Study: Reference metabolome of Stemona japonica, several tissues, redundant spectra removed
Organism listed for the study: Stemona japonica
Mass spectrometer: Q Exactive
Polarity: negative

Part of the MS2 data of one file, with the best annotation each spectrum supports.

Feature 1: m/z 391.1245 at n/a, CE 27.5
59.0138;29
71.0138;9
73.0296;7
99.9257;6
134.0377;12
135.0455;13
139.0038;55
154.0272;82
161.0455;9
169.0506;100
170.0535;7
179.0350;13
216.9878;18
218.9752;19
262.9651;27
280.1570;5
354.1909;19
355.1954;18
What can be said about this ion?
Ion formula C16H23O11-; adduct and structure open. Likely class: Organooxygen compounds.
Peak assignments: 59.0138: C2H3O2-; 71.0138: C3H3O2-; 73.0296: C3H5O2-; 134.0377: C8H6O2-•; 135.0455: C8H7O2-; 154.0272: C7H6O4-•; 161.0455: C6H9O5-; 169.0506: C8H9O4-; 179.0350: C9H7O4-

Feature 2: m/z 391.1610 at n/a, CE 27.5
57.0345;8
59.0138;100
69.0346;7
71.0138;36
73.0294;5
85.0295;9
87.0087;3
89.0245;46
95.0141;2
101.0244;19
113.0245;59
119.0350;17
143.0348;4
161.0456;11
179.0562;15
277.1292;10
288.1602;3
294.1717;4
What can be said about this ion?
Ion formula C17H27O10-; adduct and structure open.
Peak assignments: 57.0345: C3H5O-; 59.0138: C2H3O2-; 69.0346: C4H5O-; 71.0138: C3H3O2-; 73.0294: C3H5O2-; 85.0295: C4H5O2-; 89.0245: C3H5O3-; 101.0244: C4H5O3-; 113.0245: C5H5O3-; 119.0350: C4H7O4-; 161.0456: C6H9O5-; 179.0562: C6H11O6-; 277.1292: C12H21O7-

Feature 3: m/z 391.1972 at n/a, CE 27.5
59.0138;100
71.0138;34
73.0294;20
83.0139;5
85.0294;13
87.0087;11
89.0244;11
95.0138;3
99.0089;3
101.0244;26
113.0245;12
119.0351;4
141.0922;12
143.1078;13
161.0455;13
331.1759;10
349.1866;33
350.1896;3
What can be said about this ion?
Likely formula C18H32O9 ([M-H]-, ion C18H31O9-). Likely class: Prenol lipids.
Peak assignments: 59.0138: C2H3O2-; 71.0138: C3H3O2-; 73.0294: C3H5O2-; 83.0139: C4H3O2-; 85.0294: C4H5O2-; 87.0087: C3H3O3-; 89.0244: C3H5O3-; 101.0244: C4H5O3-; 113.0245: C5H5O3-; 141.0922: C8H13O2-; 143.1078: C8H15O2-; 161.0455: C6H9O5-; 331.1759: C16H27O7- loss of C2H4O2; 349.1866: C16H29O8- loss of C2H2O

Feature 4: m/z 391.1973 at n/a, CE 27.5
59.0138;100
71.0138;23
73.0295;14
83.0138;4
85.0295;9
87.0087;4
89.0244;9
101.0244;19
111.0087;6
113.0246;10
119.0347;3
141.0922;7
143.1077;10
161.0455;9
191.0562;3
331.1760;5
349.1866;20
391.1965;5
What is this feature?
Likely formula C18H32O9 ([M-H]-, ion C18H31O9-). Likely class: Prenol lipids.
Peak assignments: 59.0138: C2H3O2-; 71.0138: C3H3O2-; 73.0295: C3H5O2-; 85.0295: C4H5O2-; 87.0087: C3H3O3-; 89.0244: C3H5O3-; 101.0244: C4H5O3-; 111.0087: C5H3O3-; 113.0246: C5H5O3-; 141.0922: C8H13O2-; 143.1077: C8H15O2-; 161.0455: C6H9O5-; 331.1760: C16H27O7- loss of C2H4O2; 349.1866: C16H29O8- loss of C2H2O; 391.1965: C18H31O9- (precursor)

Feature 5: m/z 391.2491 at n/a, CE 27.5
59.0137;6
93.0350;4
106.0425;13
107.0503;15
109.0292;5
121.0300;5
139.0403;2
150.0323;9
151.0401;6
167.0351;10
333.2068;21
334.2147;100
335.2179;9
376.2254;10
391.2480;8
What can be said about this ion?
Likely formula C23H36O5 ([M-H]-, ion C23H35O5-).
Peak assignments: 59.0137: C2H3O2-; 106.0425: C7H6O-•; 107.0503: C7H7O-; 109.0292: C6H5O2-; 121.0300: C7H5O2-; 151.0401: C8H7O3-; 167.0351: C8H7O4-; 333.2068: C20H29O4- loss of C3H6O; 334.2147: C20H30O4-•; 376.2254: C22H32O5-•; 391.2480: C23H35O5- (precursor)

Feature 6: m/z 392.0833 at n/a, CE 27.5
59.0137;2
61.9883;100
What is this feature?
Level 4: C14H18NO12-.

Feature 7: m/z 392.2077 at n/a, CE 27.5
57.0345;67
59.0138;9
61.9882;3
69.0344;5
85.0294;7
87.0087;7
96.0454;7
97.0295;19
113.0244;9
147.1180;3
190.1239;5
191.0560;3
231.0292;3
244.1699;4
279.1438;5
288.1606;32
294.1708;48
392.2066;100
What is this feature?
Ion formula C21H30NO6-; adduct and structure open.
Peak assignments: 57.0345: C3H5O-; 59.0138: C2H3O2-; 69.0344: C4H5O-; 85.0294: C4H5O2-; 87.0087: C3H3O3-; 96.0454: C5H6NO-; 97.0295: C5H5O2-; 113.0244: C5H5O3-; 147.1180: C11H15-; 190.1239: C12H16NO-; 191.0560: C7H11O6-; 244.1699: C16H22NO-; 288.1606: C17H22NO3-; 294.1708: C16H24NO4- loss of C5H6O2; 392.2066: C21H30NO6- (precursor)

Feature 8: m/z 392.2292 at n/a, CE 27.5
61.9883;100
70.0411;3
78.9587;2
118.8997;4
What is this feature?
Ion formula C18H34NO8-; adduct and structure open.

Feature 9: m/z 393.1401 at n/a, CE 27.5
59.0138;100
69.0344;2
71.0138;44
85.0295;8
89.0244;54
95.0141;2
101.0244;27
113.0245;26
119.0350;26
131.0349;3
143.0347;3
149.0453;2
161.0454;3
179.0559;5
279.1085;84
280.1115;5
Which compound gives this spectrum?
Level 3: related to the [M-H]- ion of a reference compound, CC1=C(COC2OC(CO)C(O)C(O)C2O)C(C(CO)C(=O)O)CC1, with +O2 (+31.9898 Da). So [M-H]- of C16H26O11. Likely change: two more oxygens. Treat the relationship as a lead only.
Peak assignments: 59.0138: C2H3O2-; 71.0138: C3H3O2-; 85.0295: C4H5O2-; 89.0244: C3H5O3-; 95.0141: C5H3O2-; 101.0244: C4H5O3-; 113.0245: C5H5O3-; 119.0350: C4H7O4-; 131.0349: C5H7O4-; 143.0347: C6H7O4-; 149.0453: C5H9O5-; 161.0454: C6H9O5-; 179.0559: C6H11O6-

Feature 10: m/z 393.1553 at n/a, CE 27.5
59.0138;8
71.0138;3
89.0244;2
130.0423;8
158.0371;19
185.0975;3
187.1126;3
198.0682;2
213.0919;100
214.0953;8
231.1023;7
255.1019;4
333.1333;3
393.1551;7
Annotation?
Best ion formula, uncertain: C20H25O8-.
Peak assignments: 59.0138: C2H3O2-; 158.0371: C10H6O2-•; 213.0919: C14H13O2-; 231.1023: C14H15O3-; 255.1019: C16H15O3-; 393.1551: C20H25O8- (precursor)

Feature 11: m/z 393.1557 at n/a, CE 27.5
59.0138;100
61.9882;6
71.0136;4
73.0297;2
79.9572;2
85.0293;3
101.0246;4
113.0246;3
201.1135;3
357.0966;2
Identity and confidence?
Ion formula C20H25O8-; adduct and structure open.
Peak assignments: 59.0138: C2H3O2-; 71.0136: C3H3O2-

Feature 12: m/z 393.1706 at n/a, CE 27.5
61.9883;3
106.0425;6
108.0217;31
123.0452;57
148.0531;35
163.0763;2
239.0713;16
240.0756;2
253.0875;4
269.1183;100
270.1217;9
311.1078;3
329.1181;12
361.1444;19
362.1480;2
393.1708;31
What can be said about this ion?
Best ion formula, uncertain: C24H25O5-.
Peak assignments: 108.0217: C6H4O2-•; 123.0452: C7H7O2-; 148.0531: C9H8O2-•; 239.0713: C15H11O3-; 253.0875: C16H13O3-; 269.1183: C17H17O3-; 329.1181: C22H17O3- loss of C2H8O2; 361.1444: C23H21O4- loss of CH4O; 393.1708: C24H25O5- (precursor)

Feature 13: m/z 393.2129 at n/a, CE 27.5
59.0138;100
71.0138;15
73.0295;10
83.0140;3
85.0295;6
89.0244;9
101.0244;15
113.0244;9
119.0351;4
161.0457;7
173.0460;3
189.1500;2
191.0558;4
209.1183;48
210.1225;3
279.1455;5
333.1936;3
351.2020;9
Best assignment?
Ion formula C18H33O9-; adduct and structure open.
Candidates, with the chance of each: CC(CCCCCCCC(O)CC(=O)O)OC1OC(CO)C(O)C(O)C1O as [M-H]- (in silico): 0.09; p-Menthane-7,8-diol 8-glucoside, CC(C)(OC1OC(CO)C(O)C(O)C1O)C1CCC(CO)CC1 as [M+CH3COO]-: 0.04; other: 0.87
Peak assignments: 59.0138: C2H3O2-; 71.0138: C3H3O2-; 73.0295: C3H5O2-; 85.0295: C4H5O2-; 89.0244: C3H5O3-; 101.0244: C4H5O3-; 113.0244: C5H5O3-; 119.0351: C4H7O4-; 161.0457: C6H9O5-; 191.0558: C7H11O6-; 209.1183: C12H17O3-; 279.1455: C12H23O7-; 351.2020: C16H31O8- loss of C2H2O

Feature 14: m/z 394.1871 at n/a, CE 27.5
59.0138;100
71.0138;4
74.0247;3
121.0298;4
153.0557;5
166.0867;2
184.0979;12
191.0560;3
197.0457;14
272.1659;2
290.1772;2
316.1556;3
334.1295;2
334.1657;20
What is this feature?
Best ion formula, uncertain: C20H28NO7-.
Peak assignments: 59.0138: C2H3O2-; 153.0557: C8H9O3-; 184.0979: C9H14NO3-; 197.0457: C9H9O5-; 334.1657: C18H24NO5- loss of C2H4O2

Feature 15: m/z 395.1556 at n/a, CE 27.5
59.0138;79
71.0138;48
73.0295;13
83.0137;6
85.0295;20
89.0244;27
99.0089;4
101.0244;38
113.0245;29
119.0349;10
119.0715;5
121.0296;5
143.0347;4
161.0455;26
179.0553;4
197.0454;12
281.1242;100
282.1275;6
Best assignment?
The ion is best explained as C16H27O11-.
Peak assignments: 59.0138: C2H3O2-; 71.0138: C3H3O2-; 73.0295: C3H5O2-; 83.0137: C4H3O2-; 85.0295: C4H5O2-; 89.0244: C3H5O3-; 99.0089: C4H3O3-; 101.0244: C4H5O3-; 113.0245: C5H5O3-; 119.0349: C4H7O4-; 119.0715: C5H11O3-; 121.0296: C7H5O2-; 143.0347: C6H7O4-; 161.0455: C6H9O5-; 179.0553: C6H11O6-; 197.0454: C9H9O5-; 281.1242: C11H21O8-

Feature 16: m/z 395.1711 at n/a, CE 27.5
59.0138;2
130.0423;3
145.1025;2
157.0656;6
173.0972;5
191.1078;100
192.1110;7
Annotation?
Best ion formula, uncertain: C20H27O8-.
Peak assignments: 157.0656: C11H9O-; 173.0972: C12H13O-; 191.1078: C12H15O2-

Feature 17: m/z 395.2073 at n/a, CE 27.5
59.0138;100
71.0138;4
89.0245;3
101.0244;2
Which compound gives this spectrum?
C21H31O7- fits the precursor and fragments; [M-H]- of C21H32O7. Structure not assigned.
Peak assignments: 59.0138: C2H3O2-

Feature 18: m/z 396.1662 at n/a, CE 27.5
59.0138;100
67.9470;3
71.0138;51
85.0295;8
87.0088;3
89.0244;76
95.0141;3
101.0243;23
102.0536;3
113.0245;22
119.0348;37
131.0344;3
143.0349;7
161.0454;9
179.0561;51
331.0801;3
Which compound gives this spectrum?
Best ion formula, uncertain: C19H26NO8-.
Peak assignments: 59.0138: C2H3O2-; 71.0138: C3H3O2-; 85.0295: C4H5O2-; 89.0244: C3H5O3-; 101.0243: C4H5O3-; 113.0245: C5H5O3-; 119.0348: C4H7O4-; 143.0349: C6H7O4-; 161.0454: C6H9O5-; 179.0561: C6H11O6-

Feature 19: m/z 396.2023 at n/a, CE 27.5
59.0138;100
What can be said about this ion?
Ion formula C20H30NO7-; adduct and structure open.
Peak assignments: 59.0138: C2H3O2-

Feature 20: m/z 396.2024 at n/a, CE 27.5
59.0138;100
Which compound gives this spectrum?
Ion formula C20H30NO7-; adduct and structure open.
Peak assignments: 59.0138: C2H3O2-

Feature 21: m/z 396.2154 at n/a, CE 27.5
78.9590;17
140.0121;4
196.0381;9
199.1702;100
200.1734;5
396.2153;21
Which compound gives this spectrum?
Lipid: LPE 12:0 (C17H36NO7P, [M-H]-).
Peak assignments: 78.9590: O3P-; 140.0121: C2H7NO4P-; 196.0381: C5H11NO5P-; 199.1702: C12H23O2-; 396.2153: C17H35NO7P- (precursor)

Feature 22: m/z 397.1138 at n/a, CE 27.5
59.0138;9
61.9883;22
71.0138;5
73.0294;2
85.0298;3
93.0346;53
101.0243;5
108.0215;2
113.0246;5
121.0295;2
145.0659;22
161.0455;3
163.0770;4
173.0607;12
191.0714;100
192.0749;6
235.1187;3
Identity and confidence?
Ion formula C18H21O10-; adduct and structure open.
Peak assignments: 59.0138: C2H3O2-; 71.0138: C3H3O2-; 93.0346: C6H5O-; 101.0243: C4H5O3-; 113.0246: C5H5O3-; 145.0659: C10H9O-; 163.0770: C10H11O2-; 173.0607: C11H9O2-; 191.0714: C11H11O3-

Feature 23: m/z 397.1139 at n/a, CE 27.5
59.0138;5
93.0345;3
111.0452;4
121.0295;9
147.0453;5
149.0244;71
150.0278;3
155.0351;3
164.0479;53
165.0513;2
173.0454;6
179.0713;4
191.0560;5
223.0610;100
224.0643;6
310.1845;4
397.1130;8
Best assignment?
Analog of Sinapoyl malate (COc1cc(C=CC(=O)OC(CC(=O)O)C(=O)O)cc(OC)c1O); mass difference +58.0419, +C3H6O. Likely C18H22O10, observed as [M-H]-. The scaffold is a hypothesis.
Peak assignments: 93.0345: C6H5O-; 121.0295: C7H5O2-; 147.0453: C9H7O2-; 149.0244: C8H5O3-; 164.0479: C9H8O3-•; 173.0454: C7H9O5-; 179.0713: C10H11O3-; 191.0560: C7H11O6-; 223.0610: C11H11O5-; 397.1130: C18H21O10- (precursor)

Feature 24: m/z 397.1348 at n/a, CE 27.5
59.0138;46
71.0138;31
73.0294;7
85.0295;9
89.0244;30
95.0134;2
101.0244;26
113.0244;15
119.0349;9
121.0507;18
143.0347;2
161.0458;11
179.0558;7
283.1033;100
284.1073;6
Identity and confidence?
Ion formula C15H25O12-; adduct and structure open.
Peak assignments: 59.0138: C2H3O2-; 71.0138: C3H3O2-; 73.0294: C3H5O2-; 85.0295: C4H5O2-; 89.0244: C3H5O3-; 101.0244: C4H5O3-; 113.0244: C5H5O3-; 119.0349: C4H7O4-; 121.0507: C4H9O4-; 161.0458: C6H9O5-; 179.0558: C6H11O6-; 283.1033: C10H19O9-

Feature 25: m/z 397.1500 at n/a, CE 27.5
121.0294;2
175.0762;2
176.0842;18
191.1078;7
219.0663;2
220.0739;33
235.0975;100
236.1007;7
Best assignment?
Likely formula C19H26O9 ([M-H]-, ion C19H25O9-).
Candidates for C19H26O9 [M-H]-, with the chance of each: COc1cc(C(=O)OC2OC(CO)C(O)C(O)C2O)cc(CC=C(C)C)c1O (in silico): 0.13; Methyl 3,4-dihydroxy-5-prenylbenzoate 3-glucoside, COC(=O)c1cc(CC=C(C)C)c(O)c(OC2OC(CO)C(O)C(O)C2O)c1: 0.08; other: 0.79
Peak assignments: 176.0842: C11H12O2-•; 191.1078: C12H15O2-; 220.0739: C12H12O4-•; 235.0975: C13H15O4-

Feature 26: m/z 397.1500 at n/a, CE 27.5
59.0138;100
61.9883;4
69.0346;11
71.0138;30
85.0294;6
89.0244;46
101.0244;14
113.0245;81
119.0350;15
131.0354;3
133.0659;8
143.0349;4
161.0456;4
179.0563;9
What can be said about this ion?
Best ion formula, uncertain: C19H25O9-.
Peak assignments: 59.0138: C2H3O2-; 69.0346: C4H5O-; 71.0138: C3H3O2-; 85.0294: C4H5O2-; 89.0244: C3H5O3-; 101.0244: C4H5O3-; 113.0245: C5H5O3-; 119.0350: C4H7O4-; 133.0659: C9H9O-; 143.0349: C6H7O4-; 179.0563: C6H11O6-

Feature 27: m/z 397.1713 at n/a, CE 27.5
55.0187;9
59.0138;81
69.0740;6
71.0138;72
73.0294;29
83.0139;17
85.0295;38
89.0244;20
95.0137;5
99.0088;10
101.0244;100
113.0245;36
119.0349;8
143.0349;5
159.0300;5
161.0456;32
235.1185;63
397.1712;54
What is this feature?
Ion formula C16H29O11-; adduct and structure open.
Peak assignments: 55.0187: C3H3O-; 59.0138: C2H3O2-; 71.0138: C3H3O2-; 73.0294: C3H5O2-; 83.0139: C4H3O2-; 85.0295: C4H5O2-; 89.0244: C3H5O3-; 95.0137: C5H3O2-; 99.0088: C4H3O3-; 101.0244: C4H5O3-; 113.0245: C5H5O3-; 119.0349: C4H7O4-; 143.0349: C6H7O4-; 159.0300: C6H7O5-; 161.0456: C6H9O5-; 235.1185: C10H19O6-; 397.1712: C16H29O11- (precursor)

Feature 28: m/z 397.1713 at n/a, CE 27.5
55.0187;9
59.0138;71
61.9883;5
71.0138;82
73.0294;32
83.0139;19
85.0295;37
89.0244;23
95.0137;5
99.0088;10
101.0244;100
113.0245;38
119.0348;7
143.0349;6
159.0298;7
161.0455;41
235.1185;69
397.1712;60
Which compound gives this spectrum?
Ion formula C16H29O11-; adduct and structure open.
Peak assignments: 55.0187: C3H3O-; 59.0138: C2H3O2-; 71.0138: C3H3O2-; 73.0294: C3H5O2-; 83.0139: C4H3O2-; 85.0295: C4H5O2-; 89.0244: C3H5O3-; 95.0137: C5H3O2-; 99.0088: C4H3O3-; 101.0244: C4H5O3-; 113.0245: C5H5O3-; 119.0348: C4H7O4-; 143.0349: C6H7O4-; 159.0298: C6H7O5-; 161.0455: C6H9O5-; 235.1185: C10H19O6-; 397.1712: C16H29O11- (precursor)

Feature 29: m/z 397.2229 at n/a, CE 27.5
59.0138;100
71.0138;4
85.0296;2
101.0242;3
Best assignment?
Best ion formula, uncertain: C21H33O7-.
Peak assignments: 59.0138: C2H3O2-
